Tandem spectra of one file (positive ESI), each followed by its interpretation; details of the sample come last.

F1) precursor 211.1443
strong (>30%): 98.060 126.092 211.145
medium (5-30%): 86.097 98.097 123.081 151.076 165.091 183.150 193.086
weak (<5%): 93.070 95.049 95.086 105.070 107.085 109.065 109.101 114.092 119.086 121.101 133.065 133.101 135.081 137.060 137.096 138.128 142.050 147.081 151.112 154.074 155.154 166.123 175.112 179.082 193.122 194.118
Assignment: Assigned ions: 126.092 C7H12NO+, 98.097 C6H12N+, 98.060 C5H8NO+, 86.097 C5H12N+. Composition C11H19N2O2+; not identified further. It comes off at 233 s.

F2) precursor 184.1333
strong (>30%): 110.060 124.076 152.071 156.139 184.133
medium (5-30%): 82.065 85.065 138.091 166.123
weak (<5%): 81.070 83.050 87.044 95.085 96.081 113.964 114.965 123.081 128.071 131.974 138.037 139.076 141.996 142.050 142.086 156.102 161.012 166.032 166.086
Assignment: Fragment formulas: 166.123 C10H16NO+, 156.139 C9H18NO+, 124.076 C7H10NO+, 110.060 C6H8NO+. Composition C10H18NO2+; not identified further. It comes off at 243 s.

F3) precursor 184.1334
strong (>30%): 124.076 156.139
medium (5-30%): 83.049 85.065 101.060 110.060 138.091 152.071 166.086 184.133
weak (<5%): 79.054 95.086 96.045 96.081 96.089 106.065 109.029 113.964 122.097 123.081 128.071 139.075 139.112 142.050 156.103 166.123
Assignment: Composition C10H18NO2+; not identified further. It comes off at 237 s.

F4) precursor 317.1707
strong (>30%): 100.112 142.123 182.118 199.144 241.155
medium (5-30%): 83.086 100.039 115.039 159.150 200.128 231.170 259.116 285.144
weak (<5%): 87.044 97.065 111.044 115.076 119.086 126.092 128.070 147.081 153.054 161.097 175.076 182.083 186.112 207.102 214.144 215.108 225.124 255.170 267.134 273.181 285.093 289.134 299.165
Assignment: Peaks explained: 241.155 C12H21N2O3+, 199.144 C10H19N2O2+. C14H25N2O6+; most likely C14H24N2O6 as [M+H]+. No structure assigned. Likely class: Carboxylic acids and derivatives. It comes off at 232 s.
Chance of each structure for C14H24N2O6 [M+H]+: 0.07 O=C(O)CCC(=O)NCCCCCCNC(=O)CCC(=O)O | 0.04 COC(=O)CCC(=O)NCCCCCCNC(=O)CC(=O)O (in silico) | 0.89 not listed

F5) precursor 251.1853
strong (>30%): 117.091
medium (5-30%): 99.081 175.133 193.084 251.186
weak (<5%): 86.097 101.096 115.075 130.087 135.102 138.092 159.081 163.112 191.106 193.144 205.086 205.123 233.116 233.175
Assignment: Assigned ions: 175.133 C9H19O3+, 117.091 C6H13O2+. Composition C12H27O5+; not identified further. It comes off at 275 s.

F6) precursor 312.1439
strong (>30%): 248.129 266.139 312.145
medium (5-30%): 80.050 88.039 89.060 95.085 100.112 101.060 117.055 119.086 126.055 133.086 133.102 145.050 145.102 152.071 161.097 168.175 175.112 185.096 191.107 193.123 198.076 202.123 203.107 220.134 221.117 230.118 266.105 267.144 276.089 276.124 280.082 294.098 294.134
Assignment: Fragment formulas: 294.134 C15H20NO5+, 266.139 C14H20NO4+, 248.129 C14H18NO3+, 161.097 C11H13O+, 152.071 C8H10NO2+, 117.055 C5H9O3+. C15H22NO6+; most likely C15H21NO6 as [M+H]+. No structure assigned. It comes off at 195 s.
Chance of each structure for C15H21NO6 [M+H]+: 0.11 Domoic acid, CC(=CC=CC(C)C(=O)O)C1CNC(C(=O)O)C1CC(=O)O | 0.89 not listed

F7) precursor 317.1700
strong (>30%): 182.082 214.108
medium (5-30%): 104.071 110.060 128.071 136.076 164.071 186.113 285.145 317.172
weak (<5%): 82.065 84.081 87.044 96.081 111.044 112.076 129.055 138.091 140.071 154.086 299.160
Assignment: C14H25N2O6+; most likely C14H24N2O6 as [M+H]+. No structure assigned. It comes off at 215 s.
Chance of each structure for C14H24N2O6 [M+H]+: 0.19 4-{5-[(3-carboxypropyl)carbamoyl]pentanamido}butanoic acid, O=C(O)CCCNC(=O)CCCCC(=O)NCCCC(=O)O | 0.15 COC(=O)CCNC(=O)CCCCC(=O)NCCC(=O)OC (in silico) | 0.66 not listed

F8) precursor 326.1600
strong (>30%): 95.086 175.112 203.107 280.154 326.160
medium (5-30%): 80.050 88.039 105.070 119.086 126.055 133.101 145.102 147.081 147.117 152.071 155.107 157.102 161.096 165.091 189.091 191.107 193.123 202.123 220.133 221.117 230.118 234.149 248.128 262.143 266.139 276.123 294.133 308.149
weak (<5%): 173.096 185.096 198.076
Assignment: Peaks explained: 280.154 C15H22NO4+, 203.107 C13H15O2+, 175.112 C12H15O+, 95.086 C7H11+. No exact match. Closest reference: 3-Pyrrolidineacetic acid, 2-carboxy-4-[(1Z,3E,5R)-5-carboxy-1-methyl-1,3-hexadien-1-yl]-, (2S,3S,4S)-, CC(=CC=CC(C)C(=O)O)C1CNC(C(=O)O)C1CC(=O)O ([M+H]+ 312.1442), shifted by +14.0157 (+CH2). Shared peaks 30, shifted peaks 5. So [M+H]+ of C16H23NO6. Most simply one more CH2 (methylated form or homolog), position undetermined. The link is tentative. It comes off at 261 s.

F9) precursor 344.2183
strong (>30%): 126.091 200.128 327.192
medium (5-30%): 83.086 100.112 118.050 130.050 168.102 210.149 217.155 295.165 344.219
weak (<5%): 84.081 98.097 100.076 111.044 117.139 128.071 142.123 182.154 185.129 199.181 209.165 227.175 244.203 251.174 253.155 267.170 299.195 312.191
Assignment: Assigned ions: 327.192 C16H27N2O5+, 217.155 C10H21N2O3+, 200.128 C10H18NO3+, 126.091 C7H12NO+. C16H30N3O5+; most likely C16H29N3O5 as [M+H]+. No structure assigned. It comes off at 220 s.

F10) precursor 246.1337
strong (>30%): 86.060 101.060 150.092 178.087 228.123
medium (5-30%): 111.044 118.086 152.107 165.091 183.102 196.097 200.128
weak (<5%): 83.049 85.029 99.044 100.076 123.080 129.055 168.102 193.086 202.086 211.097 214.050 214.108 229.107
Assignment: Peaks explained: 228.123 C11H18NO4+, 178.087 C10H12NO2+, 150.092 C9H12NO+, 86.060 C4H8NO+. C11H20NO5+; most likely C11H19NO5 as [M+H]+. No structure assigned. Likely class: Carboxylic acids and derivatives. It comes off at 211 s.
Chance of each structure for C11H19NO5 [M+H]+: 0.17 6-[(4-methoxy-4-oxobutyl)amino]-6-oxohexanoic acid, COC(=O)CCCNC(=O)CCCCC(=O)O | 0.83 not listed

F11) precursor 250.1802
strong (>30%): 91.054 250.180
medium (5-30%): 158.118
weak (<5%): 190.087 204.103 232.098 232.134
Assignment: C15H24NO2+; most likely C15H24NO2 as [M]+. No structure assigned. It comes off at 204 s.
Chance of each structure: 0.21 C[N+](C)(CCCCCC(=O)O)Cc1ccccc1 as [M]+ (in silico) | 0.03 8-(benzylamino)octanoic acid, O=C(O)CCCCCCCNCc1ccccc1 as [M+H]+ | 0.76 not listed

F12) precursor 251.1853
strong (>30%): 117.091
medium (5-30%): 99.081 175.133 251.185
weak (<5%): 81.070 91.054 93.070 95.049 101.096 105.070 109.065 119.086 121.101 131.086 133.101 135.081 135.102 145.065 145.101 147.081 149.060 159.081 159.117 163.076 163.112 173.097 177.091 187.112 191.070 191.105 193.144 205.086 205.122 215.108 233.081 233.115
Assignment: Assigned ions: 175.133 C9H19O3+, 117.091 C6H13O2+. C12H27O5+; most likely C12H26O5 as [M+H]+. No structure assigned. It comes off at 268 s.

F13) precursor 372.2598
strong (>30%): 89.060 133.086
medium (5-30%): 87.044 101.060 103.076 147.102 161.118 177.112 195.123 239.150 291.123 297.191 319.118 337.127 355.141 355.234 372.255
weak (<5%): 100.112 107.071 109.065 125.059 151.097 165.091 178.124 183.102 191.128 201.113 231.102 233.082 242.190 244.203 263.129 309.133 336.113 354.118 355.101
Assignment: C16H38NO8+; most likely C16H34O8 as [M+NH4]+. No structure assigned. Likely class: Organooxygen compounds. It comes off at 256 s.
Chance of each structure for C16H34O8 [M+NH4]+: 0.10 CC(CO)OCC(C)OCCOCCOCCOCCOCCO (in silico) | 0.06 CC(O)COC(C)COCCOCCOCCOCCOCCO (in silico) | 0.84 not listed

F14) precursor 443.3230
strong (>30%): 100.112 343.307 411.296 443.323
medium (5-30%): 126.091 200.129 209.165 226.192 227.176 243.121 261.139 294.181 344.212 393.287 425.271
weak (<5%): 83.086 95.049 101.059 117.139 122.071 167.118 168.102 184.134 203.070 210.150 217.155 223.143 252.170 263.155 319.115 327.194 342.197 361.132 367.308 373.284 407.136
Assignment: Fragments: 411.296 C21H39N4O4+, 343.307 C18H39N4O2+, 226.192 C12H24N3O+, 209.165 C12H21N2O+, 200.129 C10H18NO3+, 100.112 C6H14N+. C22H43N4O5+; most likely C22H42N4O5 as [M+H]+. No structure assigned. It comes off at 227 s.
Chance of each structure for C22H42N4O5 [M+H]+: 0.16 COC(=O)CC(=O)NCCCCCCNC(=O)CCCCC(=O)NCCCCCCN (in silico) | 0.84 not listed

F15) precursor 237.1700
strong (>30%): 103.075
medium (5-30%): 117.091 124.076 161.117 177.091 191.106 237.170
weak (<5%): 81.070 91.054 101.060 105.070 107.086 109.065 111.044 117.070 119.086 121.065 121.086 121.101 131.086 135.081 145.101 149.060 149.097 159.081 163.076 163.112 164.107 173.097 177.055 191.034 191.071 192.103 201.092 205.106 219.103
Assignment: Peaks explained: 161.117 C8H17O3+, 117.091 C6H13O2+, 103.075 C5H11O2+, 101.060 C5H9O2+. C11H25O5+; most likely C11H24O5 as [M+H]+. No structure assigned. Likely class: Organooxygen compounds. It comes off at 237 s.

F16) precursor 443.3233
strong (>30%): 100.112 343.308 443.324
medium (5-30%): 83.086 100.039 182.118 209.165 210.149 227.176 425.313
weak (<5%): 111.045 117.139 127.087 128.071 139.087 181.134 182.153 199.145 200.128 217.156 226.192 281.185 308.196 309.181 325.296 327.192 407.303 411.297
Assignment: Fragments: 425.313 C22H41N4O4+, 343.308 C18H39N4O2+, 209.165 C12H21N2O+, 182.118 C10H16NO2+, 100.112 C6H14N+, 100.039 C4H6NO2+. C22H43N4O5+; most likely C22H42N4O5 as [M+H]+. No structure assigned. Likely class: Fatty Acyls. It comes off at 206 s.
Chance of each structure for C22H42N4O5 [M+H]+: 0.15 NCCCCCCNC(=O)CCCCC(=O)NCCCCCCNC(=O)CCC(=O)O (in silico) | 0.85 not listed

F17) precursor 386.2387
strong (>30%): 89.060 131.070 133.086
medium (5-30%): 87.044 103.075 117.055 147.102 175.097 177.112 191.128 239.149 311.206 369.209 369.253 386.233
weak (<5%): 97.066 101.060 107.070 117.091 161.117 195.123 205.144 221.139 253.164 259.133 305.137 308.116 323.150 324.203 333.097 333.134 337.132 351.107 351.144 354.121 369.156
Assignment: Fragment formulas: 177.112 C8H17O4+, 133.086 C6H13O3+, 131.070 C6H11O3+, 117.055 C5H9O3+, 103.075 C5H11O2+, 89.060 C4H9O2+. C16H36NO9+; most likely C16H32O9 as [M+NH4]+. No structure assigned. It comes off at 278 s.
Chance of each structure for C16H32O9 [M+NH4]+: 0.16 COC(=O)CCOCCOCCOCCOCCOCCOCCO | 0.84 not listed

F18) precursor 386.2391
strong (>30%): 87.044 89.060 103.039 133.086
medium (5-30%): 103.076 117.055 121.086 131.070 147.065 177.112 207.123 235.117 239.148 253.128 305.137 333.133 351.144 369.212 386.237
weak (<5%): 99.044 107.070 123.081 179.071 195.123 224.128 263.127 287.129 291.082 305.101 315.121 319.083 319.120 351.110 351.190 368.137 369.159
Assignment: Fragment formulas: 89.060 C4H9O2+, 87.044 C4H7O2+. C16H36NO9+; most likely C16H32O9 as [M+NH4]+. No structure assigned. It comes off at 260 s.
Chance of each structure for C16H32O9 [M+NH4]+: 0.15 CCOC(=O)COCCOCCOCCOCCOCCOCCO | 0.85 not listed

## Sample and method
Source: Pseudo-nitzschia multiseries
Mass spectrometer: Q-Exactive
Study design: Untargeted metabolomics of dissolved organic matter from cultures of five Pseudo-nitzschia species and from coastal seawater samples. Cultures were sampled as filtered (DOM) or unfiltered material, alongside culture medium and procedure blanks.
Extract: filtered (DOM)
Material: culture dissolved organic matter
Project: Pseudonitzschia Metabolomes
Keywords: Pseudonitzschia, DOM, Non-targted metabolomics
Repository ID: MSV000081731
